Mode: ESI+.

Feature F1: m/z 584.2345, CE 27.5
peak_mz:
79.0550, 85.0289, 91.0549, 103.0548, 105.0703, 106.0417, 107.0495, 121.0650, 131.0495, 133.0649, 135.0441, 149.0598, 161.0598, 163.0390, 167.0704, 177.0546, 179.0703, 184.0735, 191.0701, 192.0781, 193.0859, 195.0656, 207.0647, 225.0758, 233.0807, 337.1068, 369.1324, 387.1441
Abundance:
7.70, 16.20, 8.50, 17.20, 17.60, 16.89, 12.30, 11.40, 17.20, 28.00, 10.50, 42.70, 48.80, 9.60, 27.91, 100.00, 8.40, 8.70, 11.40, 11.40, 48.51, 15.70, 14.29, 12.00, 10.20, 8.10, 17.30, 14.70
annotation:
C6H7+, C4H5O2+, C7H7+, C8H7+, C8H9+, C7H6O+•, C7H7O+, C8H9O+, C9H7O+, C9H9O+, C8H7O2+, C9H9O2+, C10H9O2+, C9H7O3+, C9H11O3+, C10H9O3+, C10H11O3+, -, C11H11O3+, C11H12O3+•, C11H13O3+, C10H11O4+, C11H11O4+, C11H13O5+, C13H13O4+, -, -, C21H23O7+
What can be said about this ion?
Ion C27H38NO13+, likely [M+NH4]+ of C27H34O13; structure open. Class: Benzodioxanes. (p = 0.96).
Structure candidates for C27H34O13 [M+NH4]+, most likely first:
  COc1cc(C=CCO)cc2c1OC(CO)C(c1cc(OC)c(OC3OC(CO)C(O)C(O)C3O)c(OC)c1)O2 (in silico) 0.15
  other 0.85

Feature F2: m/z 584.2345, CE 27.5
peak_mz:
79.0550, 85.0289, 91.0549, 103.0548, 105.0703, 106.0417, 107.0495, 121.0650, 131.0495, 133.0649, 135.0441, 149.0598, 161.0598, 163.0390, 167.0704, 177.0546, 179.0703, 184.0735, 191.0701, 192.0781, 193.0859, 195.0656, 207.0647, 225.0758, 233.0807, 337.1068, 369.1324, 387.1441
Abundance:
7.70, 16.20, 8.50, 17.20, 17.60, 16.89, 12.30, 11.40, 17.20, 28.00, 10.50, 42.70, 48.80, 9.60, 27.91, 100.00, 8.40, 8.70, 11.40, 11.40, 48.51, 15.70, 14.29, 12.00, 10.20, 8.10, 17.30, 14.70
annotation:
C6H7+, C4H5O2+, C7H7+, C8H7+, C8H9+, C7H6O+•, C7H7O+, C8H9O+, C9H7O+, C9H9O+, C8H7O2+, C9H9O2+, C10H9O2+, C9H7O3+, C9H11O3+, C10H9O3+, C10H11O3+, -, C11H11O3+, C11H12O3+•, C11H13O3+, C10H11O4+, C11H11O4+, C11H13O5+, C13H13O4+, -, -, C21H23O7+
Annotation?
Ion C27H38NO13+, likely [M+NH4]+ of C27H34O13; structure open. Class: Benzodioxanes. (p = 0.96).
Structure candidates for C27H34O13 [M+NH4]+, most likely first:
  COc1cc(C=CCO)cc2c1OC(CO)C(c1cc(OC)c(OC3OC(CO)C(O)C(O)C3O)c(OC)c1)O2 (in silico) 0.15
  other 0.85

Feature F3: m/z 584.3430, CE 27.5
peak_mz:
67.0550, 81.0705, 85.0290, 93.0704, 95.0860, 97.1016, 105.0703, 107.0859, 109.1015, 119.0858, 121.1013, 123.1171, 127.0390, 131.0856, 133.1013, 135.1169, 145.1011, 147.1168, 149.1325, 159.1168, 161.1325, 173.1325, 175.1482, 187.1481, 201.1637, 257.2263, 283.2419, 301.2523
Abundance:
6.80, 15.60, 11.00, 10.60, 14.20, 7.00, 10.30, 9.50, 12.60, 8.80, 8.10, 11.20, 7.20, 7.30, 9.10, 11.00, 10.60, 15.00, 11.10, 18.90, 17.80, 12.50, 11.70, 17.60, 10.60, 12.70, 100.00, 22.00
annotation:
C5H7+, C6H9+, C4H5O2+, C7H9+, C7H11+, C7H13+, C8H9+, C8H11+, C8H13+, C9H11+, C9H13+, C9H15+, C6H7O3+, C10H11+, C10H13+, C10H15+, C11H13+, C11H15+, C11H17+, C12H15+, C12H17+, C13H17+, C13H19+, C14H19+, C15H21+, C19H29+, C21H31+, C21H33O+
Best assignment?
Ion C30H50NO10+, likely [M+NH4]+ of C30H46O10; structure open. Class: Steroids and steroid derivatives. (p = 0.99).

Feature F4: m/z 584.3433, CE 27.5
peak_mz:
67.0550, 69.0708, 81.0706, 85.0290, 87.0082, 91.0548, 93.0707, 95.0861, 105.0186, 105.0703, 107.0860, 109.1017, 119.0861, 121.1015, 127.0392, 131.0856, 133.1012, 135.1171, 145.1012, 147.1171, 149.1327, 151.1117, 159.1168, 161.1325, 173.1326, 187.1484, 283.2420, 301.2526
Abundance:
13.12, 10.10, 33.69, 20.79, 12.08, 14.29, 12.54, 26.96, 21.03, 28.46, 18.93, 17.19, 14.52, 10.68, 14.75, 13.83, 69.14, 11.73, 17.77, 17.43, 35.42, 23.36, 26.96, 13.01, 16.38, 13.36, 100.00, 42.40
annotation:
C5H7+, C5H9+, C6H9+, C4H5O2+, C3H3O3+, C7H7+, C7H9+, C7H11+, C3H5O4+, C8H9+, C8H11+, C8H13+, C9H11+, C9H13+, C6H7O3+, C10H11+, C10H13+, C10H15+, C11H13+, C11H15+, C11H17+, C10H15O+, C12H15+, C12H17+, C13H17+, C14H19+, C21H31+, C21H33O+
What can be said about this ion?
Ion C30H50NO10+, likely [M+NH4]+ of C30H46O10; structure open. Class: Steroids and steroid derivatives. (p = 0.96).

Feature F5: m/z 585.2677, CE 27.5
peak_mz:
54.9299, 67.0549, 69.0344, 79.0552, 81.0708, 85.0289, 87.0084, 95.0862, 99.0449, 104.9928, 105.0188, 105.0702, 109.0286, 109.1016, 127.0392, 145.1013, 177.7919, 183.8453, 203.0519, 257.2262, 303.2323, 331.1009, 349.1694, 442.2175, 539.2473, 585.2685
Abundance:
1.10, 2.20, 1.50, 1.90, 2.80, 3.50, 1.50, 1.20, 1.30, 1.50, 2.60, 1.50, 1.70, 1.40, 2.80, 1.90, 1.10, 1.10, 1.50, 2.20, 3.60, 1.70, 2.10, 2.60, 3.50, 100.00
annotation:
-, C5H7+, C4H5O+, C6H7+, C6H9+, C4H5O2+, C3H3O3+, C7H11+, C5H7O2+, -, C3H5O4+, C8H9+, C6H5O2+, C8H13+, C6H7O3+, C11H13+, -, -, C6H12NaO6+, C19H29+, C20H31O2+, C12H20NaO9+, -, -, -, C30H42NaO10+ (precursor)
Best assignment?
Ion formula C30H42NaO10+; adduct and structure open. (p = 0.91).

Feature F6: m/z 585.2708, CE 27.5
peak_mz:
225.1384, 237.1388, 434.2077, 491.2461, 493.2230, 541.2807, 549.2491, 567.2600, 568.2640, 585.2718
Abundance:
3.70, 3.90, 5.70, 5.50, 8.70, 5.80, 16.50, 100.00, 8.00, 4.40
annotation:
-, -, C25H28N3O4+, C31H31N4O2+, C30H29N4O3+, C32H37N4O4+, C33H33N4O4+, C33H35N4O5+, -, C33H37N4O6+ (precursor)
What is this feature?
Ion C33H37N4O6+, likely [M+H]+ of C33H36N4O6; structure open. (p = 0.95).

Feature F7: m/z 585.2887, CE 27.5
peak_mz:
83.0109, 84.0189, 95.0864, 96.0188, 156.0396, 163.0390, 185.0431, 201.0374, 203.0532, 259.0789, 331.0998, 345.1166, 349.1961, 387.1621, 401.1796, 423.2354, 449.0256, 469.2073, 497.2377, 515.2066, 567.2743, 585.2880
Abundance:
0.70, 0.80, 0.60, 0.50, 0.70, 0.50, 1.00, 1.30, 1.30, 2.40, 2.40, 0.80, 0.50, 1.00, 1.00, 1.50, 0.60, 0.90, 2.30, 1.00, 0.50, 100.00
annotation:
C2H4NaO2+, -, C7H11+, -, -, C9H7O3+, C6H10NaO5+, C6H10NaO6+, C6H12NaO6+, C9H16NaO7+, C12H20NaO9+, C13H22NaO9+, -, C16H28NaO9+, C17H30NaO9+, C21H36NaO7+, -, -, -, -, -, C27H46NaO12+ (precursor)
Identity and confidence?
Ion C27H46NaO12+, likely [M+Na]+ of C27H46O12; structure open. (p = 0.94).

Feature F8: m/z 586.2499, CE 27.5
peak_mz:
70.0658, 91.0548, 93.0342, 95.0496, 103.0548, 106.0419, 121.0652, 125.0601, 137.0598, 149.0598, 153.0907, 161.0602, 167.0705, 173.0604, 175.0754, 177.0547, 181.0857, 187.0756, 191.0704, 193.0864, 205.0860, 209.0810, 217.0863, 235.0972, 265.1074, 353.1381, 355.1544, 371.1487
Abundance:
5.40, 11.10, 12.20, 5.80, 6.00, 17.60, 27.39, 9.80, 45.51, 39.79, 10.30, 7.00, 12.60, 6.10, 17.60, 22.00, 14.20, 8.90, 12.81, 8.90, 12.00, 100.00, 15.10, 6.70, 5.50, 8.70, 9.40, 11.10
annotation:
-, C7H7+, C6H5O+, C6H7O+, C8H7+, C7H6O+•, C8H9O+, C7H9O2+, C8H9O2+, C9H9O2+, C9H13O2+, C10H9O2+, C9H11O3+, C11H9O2+, C11H11O2+, C10H9O3+, C10H13O3+, C12H11O2+, C11H11O3+, C11H13O3+, C12H13O3+, C11H13O4+, C13H13O3+, C13H15O4+, C14H17O5+, -, -, -
What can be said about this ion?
Ion C27H40NO13+, likely [M+NH4]+ of C27H36O13; structure open. (p = 0.95).

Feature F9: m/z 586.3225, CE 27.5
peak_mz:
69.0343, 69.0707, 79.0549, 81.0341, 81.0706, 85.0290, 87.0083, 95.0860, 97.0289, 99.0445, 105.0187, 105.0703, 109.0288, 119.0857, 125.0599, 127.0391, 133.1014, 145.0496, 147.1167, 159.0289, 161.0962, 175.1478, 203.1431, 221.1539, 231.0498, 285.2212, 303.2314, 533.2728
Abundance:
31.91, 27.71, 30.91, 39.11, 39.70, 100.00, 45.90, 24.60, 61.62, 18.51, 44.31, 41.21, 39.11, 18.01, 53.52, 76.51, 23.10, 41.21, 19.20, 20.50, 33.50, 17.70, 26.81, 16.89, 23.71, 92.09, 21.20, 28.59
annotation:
C4H5O+, C5H9+, C6H7+, C5H5O+, C6H9+, C4H5O2+, C3H3O3+, C7H11+, C5H5O2+, C5H7O2+, C3H5O4+, C8H9+, C6H5O2+, C9H11+, C7H9O2+, C6H7O3+, C10H13+, C6H9O4+, C11H15+, C6H7O5+, C11H13O+, C13H19+, C14H19O+, C14H21O2+, C9H11O7+, C20H29O+, C20H31O2+, -
What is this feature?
Ion C29H48NO11+, likely [M+NH4]+ of C29H44O11; structure open. (p = 0.99).

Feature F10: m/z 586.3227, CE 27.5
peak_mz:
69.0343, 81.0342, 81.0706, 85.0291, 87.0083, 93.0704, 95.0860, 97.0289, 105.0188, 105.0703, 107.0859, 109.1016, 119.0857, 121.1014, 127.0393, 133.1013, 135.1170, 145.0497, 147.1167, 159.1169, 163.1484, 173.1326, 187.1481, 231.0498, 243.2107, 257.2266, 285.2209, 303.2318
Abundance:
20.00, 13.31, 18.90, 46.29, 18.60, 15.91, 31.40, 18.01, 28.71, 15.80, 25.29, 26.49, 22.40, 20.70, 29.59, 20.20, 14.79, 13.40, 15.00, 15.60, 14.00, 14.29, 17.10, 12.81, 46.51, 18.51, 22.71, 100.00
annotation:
C4H5O+, C5H5O+, C6H9+, C4H5O2+, C3H3O3+, C7H9+, C7H11+, C5H5O2+, C3H5O4+, C8H9+, C8H11+, C8H13+, C9H11+, C9H13+, C6H7O3+, C10H13+, C10H15+, C6H9O4+, C11H15+, C12H15+, C12H19+, C13H17+, C14H19+, C9H11O7+, C18H27+, C19H29+, C20H29O+, C20H31O2+
Which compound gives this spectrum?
Ion C29H48NO11+, likely [M+NH4]+ of C29H44O11; structure open. (p = 0.98).

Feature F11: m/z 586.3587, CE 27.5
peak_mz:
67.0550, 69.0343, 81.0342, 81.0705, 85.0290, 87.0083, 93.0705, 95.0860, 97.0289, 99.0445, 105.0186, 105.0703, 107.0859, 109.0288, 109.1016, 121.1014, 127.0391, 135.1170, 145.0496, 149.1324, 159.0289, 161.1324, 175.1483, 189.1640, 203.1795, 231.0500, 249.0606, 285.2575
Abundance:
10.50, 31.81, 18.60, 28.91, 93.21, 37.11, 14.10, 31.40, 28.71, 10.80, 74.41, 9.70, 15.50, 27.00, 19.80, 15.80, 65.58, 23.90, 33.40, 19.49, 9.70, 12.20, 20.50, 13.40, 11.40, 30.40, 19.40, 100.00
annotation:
C5H7+, C4H5O+, C5H5O+, C6H9+, C4H5O2+, C3H3O3+, C7H9+, C7H11+, C5H5O2+, C5H7O2+, C3H5O4+, C8H9+, C8H11+, C6H5O2+, C8H13+, C9H13+, C6H7O3+, C10H15+, C6H9O4+, C11H17+, C6H7O5+, C12H17+, C13H19+, C14H21+, C15H23+, C9H11O7+, C9H13O8+, C21H33+
Identity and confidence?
Ion formula C30H52NO10+; adduct and structure open. (p = 0.91).

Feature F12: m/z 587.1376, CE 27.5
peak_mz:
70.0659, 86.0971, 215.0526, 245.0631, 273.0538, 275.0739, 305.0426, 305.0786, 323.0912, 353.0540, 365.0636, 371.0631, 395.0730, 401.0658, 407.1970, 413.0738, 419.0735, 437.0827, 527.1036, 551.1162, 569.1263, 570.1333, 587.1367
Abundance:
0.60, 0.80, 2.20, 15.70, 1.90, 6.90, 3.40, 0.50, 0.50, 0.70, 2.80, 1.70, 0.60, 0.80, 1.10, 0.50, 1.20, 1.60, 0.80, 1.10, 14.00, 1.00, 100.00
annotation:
-, -, C7H12NaO6+, C8H14NaO7+, -, C9H16NaO8+, C16H10NaO5+, -, -, -, C18H14NaO7+, -, -, C23H13O7+, -, -, C21H16NaO8+, -, -, -, C26H26NaO13+, -, C26H28NaO14+ (precursor)
What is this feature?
Ion C26H28NaO14+, likely [M+Na]+ of C26H28O14; structure open. (p = 0.98).
Structure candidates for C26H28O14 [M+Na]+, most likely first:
  O=c1cc(-c2ccc(O)cc2)oc2cc(O)c(C3OC(COC4OCC(O)C(O)C4O)C(O)C(O)C3O)c(O)c12 0.16
  Apigenin 6-C-glucosyl-O-arabinoside, O=c1cc(-c2ccc(O)cc2)oc2cc(O)c(C3OC(COC4OC(CO)C(O)C4O)C(O)C(O)C3O)c(O)c12 0.04
  other 0.80

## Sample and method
Study organism: Sagittaria trifolia
Mass spectrometer: Q Exactive
Dataset: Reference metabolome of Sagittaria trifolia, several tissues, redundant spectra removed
